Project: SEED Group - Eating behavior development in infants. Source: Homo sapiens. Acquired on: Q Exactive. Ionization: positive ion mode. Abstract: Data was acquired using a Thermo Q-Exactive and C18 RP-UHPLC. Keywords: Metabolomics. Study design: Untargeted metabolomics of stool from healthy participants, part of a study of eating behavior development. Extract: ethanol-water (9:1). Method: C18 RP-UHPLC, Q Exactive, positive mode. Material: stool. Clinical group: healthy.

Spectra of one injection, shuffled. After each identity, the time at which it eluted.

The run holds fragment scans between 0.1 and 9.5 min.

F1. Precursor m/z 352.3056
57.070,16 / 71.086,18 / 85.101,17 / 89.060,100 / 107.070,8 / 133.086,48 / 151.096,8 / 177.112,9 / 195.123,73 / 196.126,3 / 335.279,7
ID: Ion C18H42NO5+, likely [M+NH4]+ of C18H38O5; structure open. Class: Organooxygen compounds. It comes off at 6.1 min.
Assigned peaks: 57.070 C4H9+; 71.086 C5H11+; 85.101 C6H13+; 107.070 C4H11O3+; 151.096 C6H15O4+; 195.123 C8H19O5+ loss of C10H23N; 335.279 C18H39O5+ loss of NH3
Ranked candidates for C18H38O5 [M+NH4]+: 0.37 2-[2-[2-(2-decoxyethoxy)ethoxy]ethoxy]ethanol, CCCCCCCCCCOCCOCCOCCOCCO; 0.05 2-[2-[2-[2-(8-methylnonoxy)ethoxy]ethoxy]ethoxy]ethanol, CC(C)CCCCCCCOCCOCCOCCOCCO; 0.58 none of these

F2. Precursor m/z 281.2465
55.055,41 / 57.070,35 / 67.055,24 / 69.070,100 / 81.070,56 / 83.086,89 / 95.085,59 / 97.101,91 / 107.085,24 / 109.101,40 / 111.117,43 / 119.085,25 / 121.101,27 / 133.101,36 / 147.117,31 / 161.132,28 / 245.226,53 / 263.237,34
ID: The ion is C18H33O2+. Class: Fatty Acyls. It comes off at 6.4 min.
Assigned peaks: 55.055 C4H7+; 57.070 C4H9+; 67.055 C5H7+; 69.070 C5H9+; 81.070 C6H9+; 83.086 C6H11+ loss of C12H22O2; 95.085 C7H11+ loss of C11H22O2; 97.101 C7H13+ loss of C11H20O2; 107.085 C8H11+ loss of C10H22O2; 109.101 C8H13+ loss of C10H20O2; 111.117 C8H15+ loss of C10H18O2; 119.085 C9H11+ loss of C9H22O2; 121.101 C9H13+ loss of C9H20O2; 147.117 C11H15+ loss of C7H18O2; 245.226 C18H29+ loss of 2 H2O; 263.237 C18H31O+ loss of H2O

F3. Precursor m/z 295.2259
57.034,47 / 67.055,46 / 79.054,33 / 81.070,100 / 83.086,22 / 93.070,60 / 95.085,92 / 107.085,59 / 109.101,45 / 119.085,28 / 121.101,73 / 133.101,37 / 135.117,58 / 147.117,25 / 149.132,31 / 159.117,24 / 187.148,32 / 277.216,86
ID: The ion is C18H31O3+. It comes off at 6.3 min.
Assigned peaks: 57.034 C3H5O+; 67.055 C5H7+; 79.054 C6H7+; 81.070 C6H9+; 83.086 C6H11+; 93.070 C7H9+; 95.085 C7H11+; 107.085 C8H11+ loss of C10H20O3; 109.101 C8H13+ loss of C10H18O3; 119.085 C9H11+ loss of C9H20O3; 121.101 C9H13+ loss of C9H18O3; 135.117 C10H15+ loss of C8H16O3; 147.117 C11H15+ loss of C7H16O3; 149.132 C11H17+ loss of C7H14O3; 159.117 C12H15+ loss of C6H16O3; 277.216 C18H29O2+ loss of H2O

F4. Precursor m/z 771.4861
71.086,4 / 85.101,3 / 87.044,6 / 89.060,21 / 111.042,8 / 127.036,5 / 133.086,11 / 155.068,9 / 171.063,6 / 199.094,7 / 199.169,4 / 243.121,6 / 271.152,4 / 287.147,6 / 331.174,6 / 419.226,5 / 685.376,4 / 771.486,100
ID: Ion C39H72NaO13+, likely [M+Na]+ of C39H72O13; structure open. It comes off at 6.7 min.
Assigned peaks: 71.086 C5H11+; 85.101 C6H13+; 87.044 C4H7O2+; 89.060 C4H9O2+; 111.042 C4H8NaO2+; 127.036 C4H8NaO3+; 155.068 C6H12NaO3+; 171.063 C6H12NaO4+; 199.094 C8H16NaO4+; 199.169 C12H23O2+; 243.121 C10H20NaO5+; 271.152 C12H24NaO5+; 287.147 C12H24NaO6+; 685.376 C33H58NaO13+ loss of C6H14; 771.486 C39H72NaO13+ (precursor)
Ranked candidates for C39H72O13 [M+Na]+: 0.14 CCCCCCC(C)(C)c1ccc(OCCOCCOCCOCCOCCOCCOCCOCCOCCOCCOCCOCCO)cc1; 0.11 CCCCCCCCCc1ccc(OCCOCCOCCOCCOCCOCCOCCOCCOCCOCCOCCOCCO)cc1; 0.75 none of these

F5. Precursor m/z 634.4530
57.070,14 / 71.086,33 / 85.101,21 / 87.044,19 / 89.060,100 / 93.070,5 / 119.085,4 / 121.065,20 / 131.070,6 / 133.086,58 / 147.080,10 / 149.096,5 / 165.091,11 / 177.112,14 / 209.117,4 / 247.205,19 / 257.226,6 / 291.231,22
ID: C33H60O10, seen as [M+NH4]+. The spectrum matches Nonoxynol-9, CCCCCCCCCc1ccc(OCCOCCOCCOCCOCCOCCOCCOCCOCCO)cc1 (MSI level 2). No standard was run, so an isomer is possible. Compound class: Benzenoids > Phenol ethers. It comes off at 6.7 min.
Assigned peaks: 57.070 C4H9+ (piece *CCCC); 71.086 C5H11+ (piece *CCCCC); 85.101 C6H13+ (piece *CCCCCC); 87.044 C4H7O2+; 89.060 C4H9O2+ (piece *CCOCCO); 93.070 C7H9+; 119.085 C9H11+; 121.065 C8H9O+; 131.070 C6H11O3+; 147.080 C10H11O+; 149.096 C10H13O+; 165.091 C10H13O2+; 177.112 C8H17O4+ (piece *CCOCCOCCOCCO); 209.117 C12H17O3+; 247.205 C17H27O+ (piece *CCOc1ccc(CCCCCCCCC)cc1); 291.231 C19H31O2+ (piece *CCOCCOc1ccc(CCCCCCCCC)cc1)

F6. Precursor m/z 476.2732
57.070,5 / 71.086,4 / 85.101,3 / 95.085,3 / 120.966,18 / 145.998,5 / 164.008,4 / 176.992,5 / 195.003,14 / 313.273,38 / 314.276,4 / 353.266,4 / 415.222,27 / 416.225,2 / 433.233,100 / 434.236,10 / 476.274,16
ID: Lipid LPE 16:0 (C21H44NO7P, [M+Na]+), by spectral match. Branching and the place of the chain on the backbone are not determined. Belongs to lysophosphatidylethanolamine. It comes off at 6.1 min.
Assigned peaks: 57.070 C4H9+; 71.086 C5H11+; 85.101 C6H13+; 95.085 C7H11+; 145.998 C2H6NNaO3P+; 164.008 C2H8NNaO4P+; 176.992 C3H7NaO5P+; 195.003 C3H9NaO6P+; 313.273 C19H37O3+ loss of C2H7NNaO4P; 353.266 C19H38NaO4+ loss of C2H6NO3P; 415.222 C19H37NaO6P+ loss of C2H7NO; 433.233 C19H39NaO7P+ loss of C2H5N; 476.274 C21H44NNaO7P+ (precursor)

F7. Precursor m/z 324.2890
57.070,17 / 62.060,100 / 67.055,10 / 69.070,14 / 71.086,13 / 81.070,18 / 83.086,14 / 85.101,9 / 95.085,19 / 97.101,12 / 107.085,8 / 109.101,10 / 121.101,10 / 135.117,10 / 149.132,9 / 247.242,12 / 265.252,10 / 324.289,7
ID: Fragments are those of a N-acylethanolamine. Mass fits NAE 18:2, C20H37NO2, as [M+H]+. Double-bond position and branching are not determined. It comes off at 6.8 min.
Assigned peaks: 57.070 C4H9+; 62.060 C2H8NO+; 67.055 C5H7+; 69.070 C5H9+; 71.086 C5H11+; 81.070 C6H9+; 83.086 C6H11+; 85.101 C6H13+; 95.085 C7H11+; 97.101 C7H13+; 107.085 C8H11+; 109.101 C8H13+; 121.101 C9H13+; 135.117 C10H15+ loss of C10H23NO2; 149.132 C11H17+ loss of C9H21NO2; 247.242 C18H31+ loss of C2H7NO2; 265.252 C18H33O+ loss of C2H5NO; 324.289 C20H38NO2+ (precursor)

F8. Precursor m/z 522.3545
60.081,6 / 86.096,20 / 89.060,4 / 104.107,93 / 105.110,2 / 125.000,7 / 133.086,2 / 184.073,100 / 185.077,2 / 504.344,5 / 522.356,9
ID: Level 3: LPC 18:1 | C26H52NO7P | [M+H]+. It comes off at 6.4 min.
Assigned peaks: 60.081 C3H10N+; 86.096 C5H12N+; 104.107 C5H14NO+; 125.000 C2H6O4P+; 184.073 C5H15NO4P+; 504.344 C26H51NO6P+ loss of H2O; 522.356 C26H53NO7P+ (precursor)

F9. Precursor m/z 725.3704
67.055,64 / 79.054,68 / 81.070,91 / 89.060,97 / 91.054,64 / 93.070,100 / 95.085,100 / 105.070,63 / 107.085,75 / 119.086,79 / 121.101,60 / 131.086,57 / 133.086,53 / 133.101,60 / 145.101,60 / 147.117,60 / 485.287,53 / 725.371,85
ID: Formula C37H56O14 ([M+H]+), rings plus double bonds: 10. No structure assigned. It comes off at 6.7 min.
Assigned peaks: 67.055 C5H7+; 79.054 C6H7+; 81.070 C6H9+; 89.060 C4H9O2+; 91.054 C7H7+; 93.070 C7H9+; 95.085 C7H11+; 105.070 C8H9+; 107.085 C8H11+; 119.086 C9H11+; 121.101 C9H13+; 131.086 C10H11+; 145.101 C11H13+; 147.117 C11H15+; 485.287 C29H41O6+; 725.371 C37H57O14+ (precursor)

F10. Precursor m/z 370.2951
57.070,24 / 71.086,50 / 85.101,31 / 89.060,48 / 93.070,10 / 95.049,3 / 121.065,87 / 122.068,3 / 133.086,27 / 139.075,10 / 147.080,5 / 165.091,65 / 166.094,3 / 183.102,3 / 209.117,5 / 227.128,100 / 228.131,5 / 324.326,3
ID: Ion C21H40NO4+, likely [M+NH4]+ of C21H36O4; structure open. Class: Phenol ethers. It comes off at 6.8 min.
Assigned peaks: 57.070 C4H9+; 71.086 C5H11+; 85.101 C6H13+; 93.070 C7H9+; 121.065 C8H9O+; 139.075 C8H11O2+; 147.080 C10H11O+; 165.091 C10H13O2+; 227.128 C12H19O4+ loss of C9H21N
Ranked candidates for C21H36O4 [M+NH4]+: 0.29 CCCCCCC(C)(C)c1ccc(OCCOCCOCCO)cc1; 0.71 none of these

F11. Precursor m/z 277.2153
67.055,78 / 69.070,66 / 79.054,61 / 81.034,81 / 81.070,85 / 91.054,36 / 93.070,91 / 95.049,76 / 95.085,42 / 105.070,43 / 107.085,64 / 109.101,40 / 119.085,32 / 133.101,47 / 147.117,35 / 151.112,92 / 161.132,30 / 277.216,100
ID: The ion is C18H29O2+. It comes off at 6.4 min.
Assigned peaks: 67.055 C5H7+; 69.070 C5H9+; 79.054 C6H7+ loss of C12H22O2; 81.034 C5H5O+ loss of C13H24O; 81.070 C6H9+ loss of C12H20O2; 91.054 C7H7+ loss of C11H22O2; 93.070 C7H9+ loss of C11H20O2; 95.049 C6H7O+ loss of C12H22O; 95.085 C7H11+ loss of C11H18O2; 105.070 C8H9+ loss of C10H20O2; 107.085 C8H11+ loss of C10H18O2; 109.101 C8H13+ loss of C10H16O2; 119.085 C9H11+ loss of C9H18O2; 147.117 C11H15+ loss of C7H14O2; 151.112 C10H15O+ loss of C8H14O; 161.132 C12H17+ loss of C6H12O2; 277.216 C18H29O2+ (precursor)

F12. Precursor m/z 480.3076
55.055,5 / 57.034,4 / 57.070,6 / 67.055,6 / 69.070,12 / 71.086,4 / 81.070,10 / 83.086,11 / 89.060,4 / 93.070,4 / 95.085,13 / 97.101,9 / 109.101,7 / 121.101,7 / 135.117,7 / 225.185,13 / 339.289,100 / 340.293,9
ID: Fragments are those of a lysophosphatidylethanolamine. Mass fits LPE 18:1, C23H46NO7P, as [M+H]+. It comes off at 6.2 min.
Assigned peaks: 55.055 C4H7+; 57.034 C3H5O+; 57.070 C4H9+; 67.055 C5H7+; 69.070 C5H9+; 81.070 C6H9+; 83.086 C6H11+; 93.070 C7H9+; 95.085 C7H11+; 97.101 C7H13+; 109.101 C8H13+; 121.101 C9H13+; 135.117 C10H15+; 225.185 C14H25O2+; 339.289 C21H39O3+ loss of C2H8NO4P

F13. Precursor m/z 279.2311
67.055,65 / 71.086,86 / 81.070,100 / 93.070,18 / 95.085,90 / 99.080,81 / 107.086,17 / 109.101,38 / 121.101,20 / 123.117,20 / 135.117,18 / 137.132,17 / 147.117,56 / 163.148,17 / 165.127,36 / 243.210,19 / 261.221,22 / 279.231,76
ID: The ion is C18H31O2+. Class: Fatty Acyls. It comes off at 6.7 min.
Assigned peaks: 67.055 C5H7+; 71.086 C5H11+; 81.070 C6H9+ loss of C12H22O2; 93.070 C7H9+ loss of C11H22O2; 95.085 C7H11+ loss of C11H20O2; 99.080 C6H11O+ loss of C12H20O; 107.086 C8H11+ loss of C10H20O2; 109.101 C8H13+ loss of C10H18O2; 121.101 C9H13+ loss of C9H18O2; 123.117 C9H15+ loss of C9H16O2; 135.117 C10H15+ loss of C8H16O2; 137.132 C10H17+ loss of C8H14O2; 147.117 C11H15+ loss of C7H16O2; 163.148 C12H19+ loss of C6H12O2; 165.127 C11H17O+ loss of C7H14O; 243.210 C18H27+ loss of 2 H2O; 261.221 C18H29O+ loss of H2O; 279.231 C18H31O2+ (precursor)

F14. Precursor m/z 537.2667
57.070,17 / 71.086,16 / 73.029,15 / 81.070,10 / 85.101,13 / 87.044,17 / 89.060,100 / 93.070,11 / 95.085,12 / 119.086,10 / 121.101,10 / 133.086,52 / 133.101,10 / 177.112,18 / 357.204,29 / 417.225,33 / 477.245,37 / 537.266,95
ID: Ion C26H42NaO10+, likely [M+Na]+ of C26H42O10; structure open. It comes off at 6.1 min.
Assigned peaks: 57.070 C4H9+; 71.086 C5H11+; 73.029 C3H5O2+; 81.070 C6H9+; 85.101 C6H13+; 87.044 C4H7O2+; 89.060 C4H9O2+; 93.070 C7H9+; 95.085 C7H11+; 119.086 C9H11+; 121.101 C9H13+; 177.112 C8H17O4+; 357.204 C20H30NaO4+ loss of C6H12O6; 417.225 C22H34NaO6+ loss of C4H8O4; 477.245 C24H38NaO8+ loss of C2H4O2; 537.266 C26H42NaO10+ (precursor)

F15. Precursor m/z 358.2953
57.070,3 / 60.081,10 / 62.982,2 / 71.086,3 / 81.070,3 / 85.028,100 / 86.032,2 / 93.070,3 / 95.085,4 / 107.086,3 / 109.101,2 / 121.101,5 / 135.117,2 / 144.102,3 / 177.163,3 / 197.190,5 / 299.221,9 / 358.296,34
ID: Lipid: CAR 13:0 (C20H39NO4, [M+H]+). The spectrum gives chain length, not branching or attachment site. It comes off at 6.1 min.
Assigned peaks: 60.081 C3H10N+; 85.028 C4H5O2+; 95.085 C7H11+; 121.101 C9H13+; 197.190 C13H25O+ loss of C7H15NO3; 299.221 C17H31O4+ loss of C3H9N; 358.296 C20H40NO4+ (precursor)

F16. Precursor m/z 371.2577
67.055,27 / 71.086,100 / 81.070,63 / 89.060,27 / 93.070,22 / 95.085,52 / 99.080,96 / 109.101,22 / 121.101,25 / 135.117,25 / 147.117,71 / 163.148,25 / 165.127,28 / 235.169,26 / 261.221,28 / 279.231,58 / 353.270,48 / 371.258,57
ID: Best ion formula, uncertain: C24H35O3+. Possibly formed in the source. It comes off at 6.2 min.
Assigned peaks: 67.055 C5H7+; 71.086 C5H11+; 81.070 C6H9+; 93.070 C7H9+; 95.085 C7H11+; 99.080 C6H11O+; 109.101 C8H13+; 121.101 C9H13+; 135.117 C10H15+; 147.117 C11H15+; 163.148 C12H19+; 165.127 C11H17O+; 235.169 C15H23O2+ loss of C9H12O; 261.221 C18H29O+ loss of C6H6O2; 279.231 C18H31O2+ loss of C6H4O; 371.258 C24H35O3+ (precursor)

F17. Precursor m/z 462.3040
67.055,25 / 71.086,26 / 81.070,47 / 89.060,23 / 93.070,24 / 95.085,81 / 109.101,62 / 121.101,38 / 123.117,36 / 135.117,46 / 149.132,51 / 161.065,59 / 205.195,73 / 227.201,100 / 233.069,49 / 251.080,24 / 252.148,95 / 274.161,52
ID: Ion C23H44NO8+, likely [M+NH4]+ of C23H40O8; structure open. Class: Carboxylic acids and derivatives. It comes off at 6.6 min.
Assigned peaks: 67.055 C5H7+; 71.086 C5H11+; 81.070 C6H9+; 89.060 C4H9O2+; 93.070 C7H9+; 95.085 C7H11+; 109.101 C8H13+; 121.101 C9H13+; 123.117 C9H15+; 135.117 C10H15+; 149.132 C11H17+; 205.195 C15H25+; 227.201 C14H27O2+

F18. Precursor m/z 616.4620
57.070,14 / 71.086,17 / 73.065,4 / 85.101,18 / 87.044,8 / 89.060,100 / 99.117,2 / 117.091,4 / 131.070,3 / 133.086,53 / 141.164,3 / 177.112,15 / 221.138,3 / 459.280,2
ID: Level 3: related to the [M+NH4]+ ion of Polidocanol, CCCCCCCCCCCCOCCOCCOCCOCCOCCOCCOCCOCCOCCO, with +O (+15.9949 Da). Likely C30H62O11, observed as [M+NH4]+. Probably an extra oxygen (hydroxylated or oxidized form); the site is not known. Treat the relationship as a lead only. It comes off at 6.1 min.
Assigned peaks: 57.070 C4H9+; 71.086 C5H11+; 73.065 C4H9O+; 85.101 C6H13+; 87.044 C4H7O2+; 89.060 C4H9O2+; 99.117 C7H15+; 117.091 C6H13O2+; 131.070 C6H11O3+; 177.112 C8H17O4+; 221.138 C10H21O5+

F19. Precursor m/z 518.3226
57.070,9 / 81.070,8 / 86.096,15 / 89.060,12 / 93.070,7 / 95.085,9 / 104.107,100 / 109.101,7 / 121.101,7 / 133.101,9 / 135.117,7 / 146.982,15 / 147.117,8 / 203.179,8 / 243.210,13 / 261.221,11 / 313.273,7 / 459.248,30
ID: Level 3: C24H50NO7P | [M+Na]+ | LPC 16:0 or isomer. Class: lysophosphatidylcholine. It comes off at 6.2 min.
Assigned peaks: 57.070 C4H9+; 81.070 C6H9+; 86.096 C5H12N+; 93.070 C7H9+; 95.085 C7H11+; 104.107 C5H14NO+; 109.101 C8H13+; 121.101 C9H13+; 135.117 C10H15+; 146.982 C2H5NaO4P+; 313.273 C19H37O3+; 459.248 C21H41NaO7P+ loss of C3H9N

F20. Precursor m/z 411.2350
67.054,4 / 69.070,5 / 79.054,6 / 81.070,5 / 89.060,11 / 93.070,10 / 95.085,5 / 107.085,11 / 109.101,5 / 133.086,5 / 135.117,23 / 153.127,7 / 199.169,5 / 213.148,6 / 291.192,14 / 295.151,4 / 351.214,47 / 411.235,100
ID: Ion C20H36NaO7+, likely [M+Na]+ of C20H36O7; structure open. It comes off at 6.1 min.
Assigned peaks: 67.054 C5H7+; 69.070 C5H9+; 79.054 C6H7+; 81.070 C6H9+; 89.060 C4H9O2+; 93.070 C7H9+; 95.085 C7H11+; 107.085 C8H11+; 109.101 C8H13+; 135.117 C10H15+; 153.127 C10H17O+; 199.169 C12H23O2+; 213.148 C12H21O3+ loss of C8H15NaO4; 291.192 C16H28NaO3+ loss of C4H8O4; 295.151 C14H24NaO5+ loss of C6H12O2; 351.214 C18H32NaO5+ loss of C2H4O2; 411.235 C20H36NaO7+ (precursor)

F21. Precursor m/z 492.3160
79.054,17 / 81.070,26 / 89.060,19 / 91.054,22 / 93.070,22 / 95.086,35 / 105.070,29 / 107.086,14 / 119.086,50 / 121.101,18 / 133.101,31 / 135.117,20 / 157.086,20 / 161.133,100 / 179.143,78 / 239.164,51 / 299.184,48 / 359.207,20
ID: Ion C24H46NO9+, likely [M+NH4]+ of C24H42O9; structure open. It comes off at 6.3 min.
Assigned peaks: 79.054 C6H7+; 81.070 C6H9+; 89.060 C4H9O2+; 91.054 C7H7+; 93.070 C7H9+; 95.086 C7H11+; 105.070 C8H9+; 107.086 C8H11+; 119.086 C9H11+; 121.101 C9H13+; 135.117 C10H15+; 157.086 C8H13O3+; 161.133 C12H17+; 179.143 C12H19O+; 239.164 C14H23O3+; 299.184 C16H27O5+ loss of C8H19NO4; 359.207 C18H31O7+ loss of C6H15NO2

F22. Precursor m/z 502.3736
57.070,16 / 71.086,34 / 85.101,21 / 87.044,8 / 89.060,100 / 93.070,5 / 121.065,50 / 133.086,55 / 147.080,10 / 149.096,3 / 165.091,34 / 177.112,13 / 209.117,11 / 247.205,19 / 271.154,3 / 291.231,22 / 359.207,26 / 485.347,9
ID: The ion is C27H52NO7+. Class: Benzene and substituted derivatives. It comes off at 6.7 min.
Assigned peaks: 57.070 C4H9+; 71.086 C5H11+; 85.101 C6H13+; 87.044 C4H7O2+; 93.070 C7H9+; 121.065 C8H9O+; 147.080 C10H11O+; 165.091 C10H13O2+; 209.117 C12H17O3+; 247.205 C17H27O+; 359.207 C18H31O7+ loss of C9H21N; 485.347 C27H49O7+ loss of NH3

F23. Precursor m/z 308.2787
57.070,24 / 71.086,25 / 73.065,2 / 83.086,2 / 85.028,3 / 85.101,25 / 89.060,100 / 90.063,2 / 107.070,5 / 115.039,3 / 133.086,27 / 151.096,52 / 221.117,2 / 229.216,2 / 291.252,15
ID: Ion C16H38NO4+, likely [M+NH4]+ of C16H34O4; structure open. Class: Organooxygen compounds. It comes off at 6.2 min.
Assigned peaks: 57.070 C4H9+; 71.086 C5H11+; 85.101 C6H13+; 107.070 C4H11O3+; 151.096 C6H15O4+ loss of C10H23N; 291.252 C16H35O4+ loss of NH3
Ranked candidates for C16H34O4 [M+NH4]+: 0.49 2-[2-(2-decoxyethoxy)ethoxy]ethanol, CCCCCCCCCCOCCOCCOCCO; 0.14 2-[2-[2-(8-methylnonoxy)ethoxy]ethoxy]ethanol, CC(C)CCCCCCCOCCOCCOCCO; 0.06 2-[2-[2-(3-methylnonoxy)ethoxy]ethoxy]ethanol, CCCCCCC(C)CCOCCOCCOCCO; 0.04 2-[2-[2-(7-methylnonoxy)ethoxy]ethoxy]ethanol, CCC(C)CCCCCCOCCOCCOCCO; 0.27 none of these

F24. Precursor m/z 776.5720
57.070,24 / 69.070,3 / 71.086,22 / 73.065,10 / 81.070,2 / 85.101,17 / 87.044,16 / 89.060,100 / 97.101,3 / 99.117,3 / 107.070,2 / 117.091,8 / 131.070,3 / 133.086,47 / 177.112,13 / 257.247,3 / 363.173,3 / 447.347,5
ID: Ion C38H82NO14+, likely [M+NH4]+ of C38H78O14; structure open. Class: Organooxygen compounds. It comes off at 6.8 min.
Assigned peaks: 57.070 C4H9+; 71.086 C5H11+; 73.065 C4H9O+; 85.101 C6H13+; 87.044 C4H7O2+; 89.060 C4H9O2+; 117.091 C6H13O2+; 177.112 C8H17O4+
Ranked candidates for C38H78O14 [M+NH4]+: 0.47 CCCCCCCCCCCCOCCOCCOCCOCCOCCOCCOCCOCCOCCOCCOCCOCCOCCO; 0.53 none of these

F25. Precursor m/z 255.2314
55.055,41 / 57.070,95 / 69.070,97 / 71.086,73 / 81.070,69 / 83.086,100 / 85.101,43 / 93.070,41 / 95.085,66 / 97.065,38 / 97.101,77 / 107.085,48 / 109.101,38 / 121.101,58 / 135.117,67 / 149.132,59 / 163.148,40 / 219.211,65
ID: The ion is C16H31O2+. Class: Fatty Acyls. It comes off at 6.3 min.
Assigned peaks: 55.055 C4H7+; 57.070 C4H9+ loss of C12H22O2; 69.070 C5H9+ loss of C11H22O2; 71.086 C5H11+ loss of C11H20O2; 81.070 C6H9+ loss of C10H22O2; 83.086 C6H11+ loss of C10H20O2; 85.101 C6H13+ loss of C10H18O2; 93.070 C7H9+ loss of C9H22O2; 95.085 C7H11+ loss of C9H20O2; 97.065 C6H9O+ loss of C10H22O; 97.101 C7H13+ loss of C9H18O2; 107.085 C8H11+ loss of C8H20O2; 109.101 C8H13+ loss of C8H18O2; 121.101 C9H13+ loss of C7H18O2; 135.117 C10H15+ loss of C6H16O2; 219.211 C16H27+ loss of 2 H2O

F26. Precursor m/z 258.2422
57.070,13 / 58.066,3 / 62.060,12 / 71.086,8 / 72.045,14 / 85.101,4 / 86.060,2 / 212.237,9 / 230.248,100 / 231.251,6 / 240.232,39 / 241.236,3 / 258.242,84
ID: Ion C15H32NO2+, likely [M+H]+ of C15H31NO2; structure open. Class: Carboxylic acids and derivatives. It comes off at 6.2 min.
Assigned peaks: 57.070 C4H9+; 62.060 C2H8NO+ loss of C13H24O; 71.086 C5H11+ loss of C10H21NO2; 72.045 C3H6NO+ loss of C12H26O; 212.237 C14H30N+ loss of CH2O2; 230.248 C14H32NO+ loss of CO; 240.232 C15H30NO+ loss of H2O; 258.242 C15H32NO2+ (precursor)
Ranked candidates for C15H31NO2 [M+H]+: 0.20 CCCCCCCCCCCCN(C=O)CCO (in silico); 0.80 none of these

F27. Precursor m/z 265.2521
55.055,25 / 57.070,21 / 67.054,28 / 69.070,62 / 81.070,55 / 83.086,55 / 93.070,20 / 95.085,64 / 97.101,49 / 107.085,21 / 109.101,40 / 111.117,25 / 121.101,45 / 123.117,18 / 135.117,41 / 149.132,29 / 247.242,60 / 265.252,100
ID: The ion is C18H33O+. Class: Fatty Acyls. It comes off at 6.8 min.
Assigned peaks: 55.055 C4H7+; 57.070 C4H9+; 67.054 C5H7+ loss of C13H26O; 69.070 C5H9+ loss of C13H24O; 81.070 C6H9+ loss of C12H24O; 83.086 C6H11+ loss of C12H22O; 93.070 C7H9+ loss of C11H24O; 95.085 C7H11+ loss of C11H22O; 97.101 C7H13+ loss of C11H20O; 107.085 C8H11+ loss of C10H22O; 109.101 C8H13+ loss of C10H20O; 111.117 C8H15+ loss of C10H18O; 121.101 C9H13+ loss of C9H20O; 123.117 C9H15+ loss of C9H18O; 135.117 C10H15+ loss of C8H18O; 149.132 C11H17+ loss of C7H16O; 247.242 C18H31+ loss of H2O; 265.252 C18H33O+ (precursor)

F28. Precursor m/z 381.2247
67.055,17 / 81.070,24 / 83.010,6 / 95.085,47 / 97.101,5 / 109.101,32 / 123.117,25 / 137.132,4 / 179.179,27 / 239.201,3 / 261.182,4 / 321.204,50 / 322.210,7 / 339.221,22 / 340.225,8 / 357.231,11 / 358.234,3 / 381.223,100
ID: Ion C19H34NaO6+, likely [M+Na]+ of C19H34O6; structure open. It comes off at 6.8 min.
Assigned peaks: 67.055 C5H7+; 81.070 C6H9+; 83.010 C2H4NaO2+; 95.085 C7H11+; 97.101 C7H13+; 109.101 C8H13+; 123.117 C9H15+; 137.132 C10H17+; 179.179 C13H23+; 239.201 C15H27O2+ loss of C4H7NaO4; 261.182 C15H26NaO2+ loss of C4H8O4; 321.204 C17H30NaO4+ loss of C2H4O2; 381.223 C19H34NaO6+ (precursor)
Ranked candidates for C19H34O6 [M+Na]+: 0.10 CCCCCCCCCCC(OC(C)=O)C(COC(C)=O)OC(C)=O (in silico); 0.07 (8,10-diacetyloxy-5,7,9-trimethyldecyl) acetate, CC(=O)OCCCCC(C)CC(C)C(OC(C)=O)C(C)COC(C)=O; 0.03 2,2-bis(acetyloxymethyl)undecyl acetate, CCCCCCCCCC(COC(C)=O)(COC(C)=O)COC(C)=O; 0.80 none of these

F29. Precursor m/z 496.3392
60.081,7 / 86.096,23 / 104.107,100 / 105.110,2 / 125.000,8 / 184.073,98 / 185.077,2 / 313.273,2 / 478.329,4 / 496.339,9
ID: Fragments are those of a lysophosphatidylcholine. Mass fits LPC 16:0, C24H50NO7P, as [M+H]+. Branching and the place of the chain on the backbone are not determined. It comes off at 6.2 min.
Assigned peaks: 60.081 C3H10N+; 86.096 C5H12N+; 104.107 C5H14NO+; 125.000 C2H6O4P+; 184.073 C5H15NO4P+; 478.329 C24H49NO6P+ loss of H2O; 496.339 C24H51NO7P+ (precursor)
